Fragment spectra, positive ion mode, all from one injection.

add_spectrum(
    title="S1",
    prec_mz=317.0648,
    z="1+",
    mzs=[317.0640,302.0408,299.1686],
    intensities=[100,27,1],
    ion=["precursor","C15H10O7+•",""]
)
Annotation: Composition C16H13O7+; not identified further. (p = 1.00). Eluted at 4.3 min.

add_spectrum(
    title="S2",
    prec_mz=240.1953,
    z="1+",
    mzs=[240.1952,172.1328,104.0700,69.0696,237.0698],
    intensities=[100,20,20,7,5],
    ion=["precursor","C9H18NO2+","C4H10NO2+","C5H9+",""]
)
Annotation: Composition C14H26NO2+; not identified further. (p = 0.99). Eluted at 4.5 min.

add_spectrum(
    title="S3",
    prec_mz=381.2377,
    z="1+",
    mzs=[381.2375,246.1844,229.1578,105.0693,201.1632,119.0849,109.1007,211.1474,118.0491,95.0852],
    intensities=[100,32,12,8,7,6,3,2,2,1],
    ion=["precursor","C16H24NO+","C16H21O+","C8H9+","C15H21+","C9H11+","C8H13+","","C4H8NO3+","C7H11+"]
)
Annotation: Ion C20H33N2O5+; neutral C20H32N2O5, RDBE 6; structure open. Eluted at 4.7 min.

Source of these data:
Source given for the study: environmental samples
Mass spectrometer: LTQ Orbitrap Elite
Study design: Marine dissolved organic matter was collected from a pier over a diel cycle in 2022 and profiled by non-targeted LC-MS/MS in positive mode.
Material: seawater dissolved organic matter
Setting: coastal pier, diel sampling
Method: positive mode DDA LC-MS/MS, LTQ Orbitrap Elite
Extract: PPL solid-phase extraction
Dataset: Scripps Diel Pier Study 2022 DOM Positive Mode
